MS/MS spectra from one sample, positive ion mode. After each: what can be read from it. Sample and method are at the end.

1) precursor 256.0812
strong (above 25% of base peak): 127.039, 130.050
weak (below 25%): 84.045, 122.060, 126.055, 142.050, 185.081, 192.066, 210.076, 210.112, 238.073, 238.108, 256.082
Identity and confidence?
Likely formula C11H13NO6 ([M+H]+, ion C11H14NO6+). Likely class: Carboxylic acids and derivatives. Estimated probability 0.78. Observed at 363 s.
Peak assignments: 84.045 = C4H6NO+; 127.039 = C6H7O3+; 130.050 = C5H8NO3+; 142.050 = C6H8NO3+; 192.066 = C10H10NO3+; 210.076 = C10H12NO4+; 238.073 = C11H12NO5+; 256.082 = C11H14NO6+ precursor

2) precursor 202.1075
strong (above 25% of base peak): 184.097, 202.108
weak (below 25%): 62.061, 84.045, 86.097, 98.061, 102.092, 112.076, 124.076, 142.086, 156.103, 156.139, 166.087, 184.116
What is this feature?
Ion formula C9H16NO4+; adduct and structure open. Estimated probability 1.00. Observed at 367 s.
Peak assignments: 62.061 = C2H8NO+; 84.045 = C4H6NO+; 86.097 = C5H12N+; 98.061 = C5H8NO+; 102.092 = C5H12NO+; 112.076 = C6H10NO+; 124.076 = C7H10NO+; 142.086 = C7H12NO2+; 156.103 = C8H14NO2+; 166.087 = C9H12NO2+; 184.097 = C9H14NO3+; 202.108 = C9H16NO4+ precursor

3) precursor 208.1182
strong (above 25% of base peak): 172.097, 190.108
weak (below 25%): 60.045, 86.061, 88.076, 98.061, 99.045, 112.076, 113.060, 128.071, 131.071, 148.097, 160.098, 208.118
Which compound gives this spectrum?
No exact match. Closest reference: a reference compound, OCCCNCC(O)C(O)C(O)CO ([M+H]+ 210.1336), shifted by -2.0157 (-H2). (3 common, 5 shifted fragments) So [M+H]+ of C8H17NO5. Treat the relationship as a lead only. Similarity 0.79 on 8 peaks. Observed at 390 s.
Peak assignments: 86.061 = C4H8NO+; 88.076 = C4H10NO+; 99.045 = C5H7O2+; 128.071 = C6H10NO2+; 172.097 = C8H14NO3+; 190.108 = C8H16NO4+; 208.118 = C8H18NO5+ precursor

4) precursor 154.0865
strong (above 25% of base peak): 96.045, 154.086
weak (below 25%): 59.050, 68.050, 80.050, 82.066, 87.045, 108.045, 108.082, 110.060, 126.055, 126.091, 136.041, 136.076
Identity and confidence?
Ion formula C8H12NO2+; adduct and structure open. Estimated probability 1.00. Observed at 391 s.
Peak assignments: 59.050 = C3H7O+; 68.050 = C4H6N+; 87.045 = C4H7O2+; 96.045 = C5H6NO+; 108.045 = C6H6NO+; 110.060 = C6H8NO+; 126.055 = C6H8NO2+; 136.076 = C8H10NO+; 154.086 = C8H12NO2+ precursor

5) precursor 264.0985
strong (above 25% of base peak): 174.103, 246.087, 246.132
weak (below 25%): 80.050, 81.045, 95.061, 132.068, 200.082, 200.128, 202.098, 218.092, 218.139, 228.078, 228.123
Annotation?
Likely formula C12H13N3O4 ([M+H]+, ion C12H14N3O4+). Estimated probability 0.95. Observed at 391 s.
Peak assignments: 80.050 = C5H6N+; 81.045 = C4H5N2+; 95.061 = C5H7N2+; 174.103 = C10H12N3+; 200.082 = C11H10N3O+; 202.098 = C11H12N3O+; 218.092 = C11H12N3O2+; 228.078 = C12H10N3O2+; 246.087 = C12H12N3O3+
Ranked candidates for C12H13N3O4 [M+H]+: 15% O=Cc1ccc(CO)n1C(Cc1cnc[nH]1)C(=O)O (in silico); 85% other

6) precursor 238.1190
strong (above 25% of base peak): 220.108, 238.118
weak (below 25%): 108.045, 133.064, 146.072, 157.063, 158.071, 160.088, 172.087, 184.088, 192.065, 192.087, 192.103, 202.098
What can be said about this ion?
Ion formula probably C11H16N3O3+. Estimated probability 0.53. Observed at 394 s.
Peak assignments: 133.064 = C7H7N3+•; 146.072 = C8H8N3+; 158.071 = C9H8N3+; 160.088 = C9H10N3+; 172.087 = C10H10N3+; 184.088 = C11H10N3+; 192.065 = C10H10NO3+; 202.098 = C11H12N3O+; 220.108 = C11H14N3O2+; 238.118 = C11H16N3O3+ precursor

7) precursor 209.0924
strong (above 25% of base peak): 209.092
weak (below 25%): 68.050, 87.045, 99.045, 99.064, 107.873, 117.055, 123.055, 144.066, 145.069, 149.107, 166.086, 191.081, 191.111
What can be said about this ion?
Ion formula C10H13N2O3+; adduct and structure open. Another ion of the same compound would help confirm this. Estimated probability 0.94. Observed at 402 s.
Peak assignments: 68.050 = C4H6N+; 87.045 = C4H7O2+; 99.045 = C5H7O2+; 117.055 = C5H9O3+; 123.055 = C6H7N2O+; 144.066 = C6H10NO3+; 166.086 = C9H12NO2+; 191.081 = C10H11N2O2+; 209.092 = C10H13N2O3+ precursor

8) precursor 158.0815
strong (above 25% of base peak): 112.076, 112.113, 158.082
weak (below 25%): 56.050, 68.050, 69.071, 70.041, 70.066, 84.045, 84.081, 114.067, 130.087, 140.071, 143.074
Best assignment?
Ion formula C7H12NO3+; adduct and structure open. Estimated probability 1.00. Observed at 404 s.
Peak assignments: 56.050 = C3H6N+; 68.050 = C4H6N+; 69.071 = C5H9+; 70.066 = C4H8N+; 84.081 = C5H10N+; 112.076 = C6H10NO+; 130.087 = C6H12NO2+; 140.071 = C7H10NO2+; 158.082 = C7H12NO3+ precursor
Ranked candidates: 10% 2-(ethylamino)pentanedioic acid, CCNC(CCC(=O)O)C(=O)O as [M+H-H2O]+; 6% 1-ethyl-5-oxopyrrolidine-2-carboxylic acid, CCN1C(=O)CCC1C(=O)O as [M+H]+; 84% other

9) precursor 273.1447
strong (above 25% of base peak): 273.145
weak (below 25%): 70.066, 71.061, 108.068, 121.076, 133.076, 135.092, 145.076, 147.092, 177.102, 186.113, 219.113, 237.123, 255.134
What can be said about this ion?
Likely formula C12H20N2O5 ([M+H]+, ion C12H21N2O5+). Likely class: Diazines. Estimated probability 0.95. Observed at 405 s.
Peak assignments: 70.066 = C4H8N+; 71.061 = C3H7N2+; 108.068 = C6H8N2+•; 121.076 = C7H9N2+; 133.076 = C8H9N2+; 135.092 = C8H11N2+; 145.076 = C9H9N2+; 147.092 = C9H11N2+; 177.102 = C10H13N2O+; 186.113 = C9H16NO3+; 219.113 = C12H15N2O2+; 237.123 = C12H17N2O3+; 255.134 = C12H19N2O4+; 273.145 = C12H21N2O5+ precursor
Ranked candidates for C12H20N2O5 [M+H]+: 16% 4-[5-(3,4-dihydroxybutyl)pyrazin-2-yl]butane-1,2,3-triol, OCC(O)CCc1cnc(CC(O)C(O)CO)cn1; 4% 4-[5-(2,3-dihydroxybutyl)pyrazin-2-yl]butane-1,2,3-triol, CC(O)C(O)Cc1cnc(CC(O)C(O)CO)cn1; 80% other

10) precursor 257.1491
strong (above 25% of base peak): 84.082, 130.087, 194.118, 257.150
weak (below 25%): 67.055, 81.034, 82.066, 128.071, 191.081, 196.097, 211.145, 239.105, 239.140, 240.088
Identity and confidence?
Likely formula C12H20N2O4 ([M+H]+, ion C12H21N2O4+). Likely class: Carboxylic acids and derivatives. Estimated probability 0.80. Observed at 410 s.
Peak assignments: 67.055 = C5H7+; 81.034 = C5H5O+; 82.066 = C5H8N+; 84.082 = C5H10N+; 128.071 = C6H10NO2+; 130.087 = C6H12NO2+; 191.081 = C10H11N2O2+; 194.118 = C11H16NO2+; 196.097 = C10H14NO3+; 211.145 = C11H19N2O2+; 239.140 = C12H19N2O3+; 257.150 = C12H21N2O4+ precursor

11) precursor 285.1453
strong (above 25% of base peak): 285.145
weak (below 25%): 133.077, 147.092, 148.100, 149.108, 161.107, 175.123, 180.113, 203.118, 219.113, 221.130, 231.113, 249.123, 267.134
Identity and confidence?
Ion formula probably C13H21N2O5+. Estimated probability 0.67. Observed at 412 s.
Peak assignments: 133.077 = C8H9N2+; 147.092 = C9H11N2+; 148.100 = C9H12N2+•; 149.108 = C9H13N2+; 161.107 = C10H13N2+; 175.123 = C11H15N2+; 203.118 = C12H15N2O+; 219.113 = C12H15N2O2+; 221.130 = C12H17N2O2+; 231.113 = C13H15N2O2+; 249.123 = C13H17N2O3+; 267.134 = C13H19N2O4+; 285.145 = C13H21N2O5+ precursor

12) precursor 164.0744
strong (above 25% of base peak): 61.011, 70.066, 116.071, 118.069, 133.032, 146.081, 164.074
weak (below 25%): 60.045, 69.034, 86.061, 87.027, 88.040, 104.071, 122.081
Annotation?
Ion formula C6H14NO2S+; adduct and structure open. Estimated probability 1.00. Observed at 413 s.
Peak assignments: 60.045 = C2H6NO+; 61.011 = C2H5S+; 69.034 = C4H5O+; 70.066 = C4H8N+; 86.061 = C4H8NO+; 87.027 = C4H7S+; 88.040 = C3H6NO2+; 104.071 = C4H10NO2+; 116.071 = C5H10NO2+; 118.069 = C5H12NS+; 133.032 = C5H9O2S+; 164.074 = C6H14NO2S+ precursor

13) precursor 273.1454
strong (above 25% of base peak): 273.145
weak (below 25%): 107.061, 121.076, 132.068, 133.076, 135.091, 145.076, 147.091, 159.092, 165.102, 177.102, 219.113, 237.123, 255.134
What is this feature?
Likely formula C12H20N2O5 ([M+H]+, ion C12H21N2O5+). Likely class: Diazines. Estimated probability 0.98. Observed at 427 s.
Peak assignments: 107.061 = C6H7N2+; 121.076 = C7H9N2+; 132.068 = C8H8N2+•; 133.076 = C8H9N2+; 135.091 = C8H11N2+; 145.076 = C9H9N2+; 147.091 = C9H11N2+; 159.092 = C10H11N2+; 165.102 = C9H13N2O+; 177.102 = C10H13N2O+; 219.113 = C12H15N2O2+; 237.123 = C12H17N2O3+; 255.134 = C12H19N2O4+; 273.145 = C12H21N2O5+ precursor
Ranked candidates for C12H20N2O5 [M+H]+: 16% 4-[5-(3,4-dihydroxybutyl)pyrazin-2-yl]butane-1,2,3-triol, OCC(O)CCc1cnc(CC(O)C(O)CO)cn1; 4% 4-[5-(2,3-dihydroxybutyl)pyrazin-2-yl]butane-1,2,3-triol, CC(O)C(O)Cc1cnc(CC(O)C(O)CO)cn1; 80% other

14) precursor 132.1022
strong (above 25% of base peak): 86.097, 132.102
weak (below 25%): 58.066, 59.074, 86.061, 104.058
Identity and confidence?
Likely formula C6H13NO2 ([M+H]+, ion C6H14NO2+). Estimated probability 0.98. Observed at 436 s.
Peak assignments: 58.066 = C3H8N+; 86.097 = C5H12N+; 132.102 = C6H14NO2+ precursor
Ranked candidates for C6H13NO2 [M+H]+: 49% Leucine, CC(C)CC(N)C(=O)O; 6% Isoleucine, CCC(C)C(N)C(=O)O; 45% other

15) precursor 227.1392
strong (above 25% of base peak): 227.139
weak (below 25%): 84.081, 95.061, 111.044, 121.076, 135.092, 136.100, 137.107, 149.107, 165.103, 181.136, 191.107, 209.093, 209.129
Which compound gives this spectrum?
Ion formula C11H19N2O3+; adduct and structure open. Possibly formed in the source. Estimated probability 0.98. Observed at 437 s.
Peak assignments: 84.081 = C5H10N+; 95.061 = C5H7N2+; 111.044 = C6H7O2+; 121.076 = C7H9N2+; 135.092 = C8H11N2+; 136.100 = C8H12N2+•; 137.107 = C8H13N2+; 149.107 = C9H13N2+; 165.103 = C9H13N2O+; 209.129 = C11H17N2O2+; 227.139 = C11H19N2O3+ precursor

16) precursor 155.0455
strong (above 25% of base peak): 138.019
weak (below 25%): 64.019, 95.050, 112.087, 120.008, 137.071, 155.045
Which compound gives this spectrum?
Ion formula C6H7N2O3+; adduct and structure open. Estimated probability 0.99. Observed at 440 s.
Peak assignments: 138.019 = C6H4NO3+; 155.045 = C6H7N2O3+ precursor

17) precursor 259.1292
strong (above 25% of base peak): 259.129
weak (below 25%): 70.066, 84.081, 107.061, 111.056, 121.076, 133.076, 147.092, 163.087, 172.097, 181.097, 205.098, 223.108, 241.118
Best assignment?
Likely formula C11H18N2O5 ([M+H]+, ion C11H19N2O5+). Estimated probability 0.94. Observed at 443 s.
Peak assignments: 70.066 = C4H8N+; 84.081 = C5H10N+; 107.061 = C6H7N2+; 111.056 = C5H7N2O+; 121.076 = C7H9N2+; 133.076 = C8H9N2+; 147.092 = C9H11N2+; 163.087 = C9H11N2O+; 172.097 = C8H14NO3+; 181.097 = C9H13N2O2+; 205.098 = C11H13N2O2+; 223.108 = C11H15N2O3+; 241.118 = C11H17N2O4+; 259.129 = C11H19N2O5+ precursor
Ranked candidates for C11H18N2O5 [M+H]+: 7% 4-[5-(2,3-dihydroxypropyl)pyrazin-2-yl]butane-1,2,3-triol, OCC(O)Cc1cnc(CC(O)C(O)CO)cn1; 3% 4-[6-(2,3-dihydroxypropyl)pyrazin-2-yl]butane-1,2,3-triol, OCC(O)Cc1cncc(CC(O)C(O)CO)n1; 90% other

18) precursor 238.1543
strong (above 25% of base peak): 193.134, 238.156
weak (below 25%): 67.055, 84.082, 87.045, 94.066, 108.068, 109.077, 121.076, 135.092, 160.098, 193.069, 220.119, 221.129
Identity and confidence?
Ion formula C12H20N3O2+; adduct and structure open. Estimated probability 0.93. Observed at 445 s.
Peak assignments: 67.055 = C5H7+; 84.082 = C5H10N+; 87.045 = C4H7O2+; 94.066 = C6H8N+; 108.068 = C6H8N2+•; 109.077 = C6H9N2+; 121.076 = C7H9N2+; 135.092 = C8H11N2+; 193.134 = C11H17N2O+; 221.129 = C12H17N2O2+; 238.156 = C12H20N3O2+ precursor

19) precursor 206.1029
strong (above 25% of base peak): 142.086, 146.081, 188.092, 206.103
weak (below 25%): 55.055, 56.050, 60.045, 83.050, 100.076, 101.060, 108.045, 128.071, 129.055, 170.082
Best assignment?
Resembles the [M+H]+ spectrum of Alaremycin 2 (CC(=O)NC(C)C(=O)CCC(=O)O, m/z 188.0917); the precursor differs by +H2O. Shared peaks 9, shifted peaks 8. Ion formula C8H16NO5+. The link is tentative. Observed at 446 s.
Peak assignments: 55.055 = C4H7+; 56.050 = C3H6N+; 60.045 = C2H6NO+; 83.050 = C5H7O+; 100.076 = C5H10NO+; 101.060 = C5H9O2+; 128.071 = C6H10NO2+; 129.055 = C6H9O3+; 142.086 = C7H12NO2+; 146.081 = C6H12NO3+; 170.082 = C8H12NO3+; 188.092 = C8H14NO4+; 206.103 = C8H16NO5+ precursor

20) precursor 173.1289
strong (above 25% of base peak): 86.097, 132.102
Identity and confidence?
Ion formula C8H17N2O2+; adduct and structure open. Estimated probability 0.99. Observed at 453 s.
Peak assignments: 86.097 = C5H12N+; 132.102 = C6H14NO2+

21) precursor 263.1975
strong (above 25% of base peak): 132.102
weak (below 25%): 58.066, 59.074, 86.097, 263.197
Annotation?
Ion formula C12H27N2O4+; adduct and structure open. Estimated probability 1.00. Observed at 457 s.
Peak assignments: 58.066 = C3H8N+; 132.102 = C6H14NO2+; 263.197 = C12H27N2O4+ precursor

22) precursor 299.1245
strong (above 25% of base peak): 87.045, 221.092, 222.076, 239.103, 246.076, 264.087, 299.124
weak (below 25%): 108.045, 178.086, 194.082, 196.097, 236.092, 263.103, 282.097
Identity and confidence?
Ion formula C13H19N2O6+; adduct and structure open. Estimated probability 0.94. Observed at 463 s.
Peak assignments: 87.045 = C4H7O2+; 108.045 = C6H6NO+; 178.086 = C10H12NO2+; 194.082 = C10H12NO3+; 196.097 = C10H14NO3+; 221.092 = C11H13N2O3+; 222.076 = C11H12NO4+; 236.092 = C12H14NO4+; 239.103 = C11H15N2O4+; 246.076 = C13H12NO4+; 263.103 = C13H15N2O4+; 264.087 = C13H14NO5+; 282.097 = C13H16NO6+; 299.124 = C13H19N2O6+ precursor

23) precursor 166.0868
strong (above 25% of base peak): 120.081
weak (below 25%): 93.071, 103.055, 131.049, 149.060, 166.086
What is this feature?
Ion formula C9H12NO2+; adduct and structure open. Likely class: Carboxylic acids and derivatives. Estimated probability 1.00. Observed at 480 s.
Peak assignments: 103.055 = C8H7+; 120.081 = C8H10N+; 166.086 = C9H12NO2+ precursor

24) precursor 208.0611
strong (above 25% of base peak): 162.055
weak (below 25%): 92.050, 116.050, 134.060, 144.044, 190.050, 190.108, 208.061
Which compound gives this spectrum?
Ion formula C10H10NO4+; adduct and structure open. Likely class: Indoles and derivatives. Estimated probability 1.00. Observed at 486 s.
Peak assignments: 116.050 = C8H6N+; 134.060 = C8H8NO+; 144.044 = C9H6NO+; 162.055 = C9H8NO2+; 190.050 = C10H8NO3+; 208.061 = C10H10NO4+ precursor

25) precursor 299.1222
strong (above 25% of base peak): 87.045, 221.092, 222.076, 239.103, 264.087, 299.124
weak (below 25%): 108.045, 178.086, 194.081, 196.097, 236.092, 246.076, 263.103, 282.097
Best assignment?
Ion formula C13H19N2O6+; adduct and structure open. Estimated probability 0.98. Observed at 488 s.
Peak assignments: 87.045 = C4H7O2+; 108.045 = C6H6NO+; 178.086 = C10H12NO2+; 194.081 = C10H12NO3+; 196.097 = C10H14NO3+; 221.092 = C11H13N2O3+; 222.076 = C11H12NO4+; 236.092 = C12H14NO4+; 239.103 = C11H15N2O4+; 246.076 = C13H12NO4+; 263.103 = C13H15N2O4+; 264.087 = C13H14NO5+; 282.097 = C13H16NO6+; 299.124 = C13H19N2O6+ precursor

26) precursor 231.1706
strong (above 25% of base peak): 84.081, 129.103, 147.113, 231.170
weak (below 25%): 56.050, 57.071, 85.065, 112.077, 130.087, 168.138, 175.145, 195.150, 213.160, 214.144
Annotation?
Likely formula C11H22N2O3 ([M+H]+, ion C11H23N2O3+). Estimated probability 0.99. Observed at 493 s.
Peak assignments: 57.071 = C4H9+; 84.081 = C5H10N+; 85.065 = C5H9O+; 129.103 = C6H13N2O+; 130.087 = C6H12NO2+; 147.113 = C6H15N2O2+; 168.138 = C10H18NO+; 195.150 = C11H19N2O+; 213.160 = C11H21N2O2+; 214.144 = C11H20NO3+; 231.170 = C11H23N2O3+ precursor
Ranked candidates for C11H22N2O3 [M+H]+: 12% 6-amino-2-(3-methylbutanoylamino)hexanoic acid, CC(C)CC(=O)NC(CCCCN)C(=O)O; 12% Lys-C5:0, CCCCC(=O)NC(CCCCN)C(=O)O (in silico); 3% 2-amino-6-(pentanoylamino)hexanoic acid, CCCCC(=O)NCCCCC(N)C(=O)O (in silico); 73% other

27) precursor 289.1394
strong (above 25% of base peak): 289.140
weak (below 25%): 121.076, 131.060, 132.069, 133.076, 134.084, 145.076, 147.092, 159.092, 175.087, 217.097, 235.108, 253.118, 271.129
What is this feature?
Likely formula C12H20N2O6 ([M+H]+, ion C12H21N2O6+). Estimated probability 0.95. Observed at 495 s.
Peak assignments: 121.076 = C7H9N2+; 131.060 = C8H7N2+; 132.069 = C8H8N2+•; 133.076 = C8H9N2+; 134.084 = C8H10N2+•; 145.076 = C9H9N2+; 147.092 = C9H11N2+; 159.092 = C10H11N2+; 175.087 = C10H11N2O+; 217.097 = C12H13N2O2+; 235.108 = C12H15N2O3+; 253.118 = C12H17N2O4+; 271.129 = C12H19N2O5+; 289.140 = C12H21N2O6+ precursor
Ranked candidates for C12H20N2O6 [M+H]+: 15% 4-[6-(2,3,4-trihydroxybutyl)pyrazin-2-yl]butane-1,2,3-triol, OCC(O)C(O)Cc1cncc(CC(O)C(O)CO)n1; 8% 4-[5-(2,3,4-trihydroxybutyl)pyrazin-2-yl]butane-1,2,3-triol, OCC(O)C(O)Cc1cnc(CC(O)C(O)CO)cn1 (in silico); 5% OCC(O)CC(O)c1cnc(CC(O)C(O)CO)cn1; 4% 1-[5-(3,4-dihydroxybutyl)pyrazin-2-yl]butane-1,2,3,4-tetrol, OCC(O)CCc1cnc(C(O)C(O)C(O)CO)cn1; 68% other

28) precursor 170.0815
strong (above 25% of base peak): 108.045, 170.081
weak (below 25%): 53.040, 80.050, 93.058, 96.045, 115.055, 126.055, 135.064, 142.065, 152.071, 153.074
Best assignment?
Ion formula C8H12NO3+; adduct and structure open. Estimated probability 0.91. Observed at 499 s.
Peak assignments: 53.040 = C4H5+; 80.050 = C5H6N+; 96.045 = C5H6NO+; 108.045 = C6H6NO+; 126.055 = C6H8NO2+; 152.071 = C8H10NO2+; 170.081 = C8H12NO3+ precursor

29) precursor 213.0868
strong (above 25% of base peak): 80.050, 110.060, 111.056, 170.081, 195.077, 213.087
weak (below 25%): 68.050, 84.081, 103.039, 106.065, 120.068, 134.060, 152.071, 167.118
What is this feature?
Ion formula C9H13N2O4+; adduct and structure open. Estimated probability 0.97. Observed at 500 s.
Peak assignments: 68.050 = C4H6N+; 80.050 = C5H6N+; 84.081 = C5H10N+; 103.039 = C4H7O3+; 106.065 = C7H8N+; 110.060 = C6H8NO+; 111.056 = C5H7N2O+; 120.068 = C7H8N2+•; 134.060 = C8H8NO+; 152.071 = C8H10NO2+; 170.081 = C8H12NO3+; 195.077 = C9H11N2O3+; 213.087 = C9H13N2O4+ precursor

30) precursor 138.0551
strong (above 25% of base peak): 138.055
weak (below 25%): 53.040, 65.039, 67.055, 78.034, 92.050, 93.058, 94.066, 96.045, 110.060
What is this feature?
Ion formula C7H8NO2+; adduct and structure open. Estimated probability 1.00. Observed at 506 s.
Peak assignments: 53.040 = C4H5+; 65.039 = C5H5+; 67.055 = C5H7+; 78.034 = C5H4N+; 92.050 = C6H6N+; 94.066 = C6H8N+; 96.045 = C5H6NO+; 110.060 = C6H8NO+; 138.055 = C7H8NO2+ precursor

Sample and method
Species: Homo sapiens
Acquired on: Thermo Q Exactive HF hybrid Orbitrap
Clinical group: not peanut allergic (tolerant)
Material: feces
Sample metadata: allergic infant: Tolerant 8 yrs; chromatography: HILIC; SeQuant ZIC-pHILIC (150 x 2.1 mm,5um)
Title: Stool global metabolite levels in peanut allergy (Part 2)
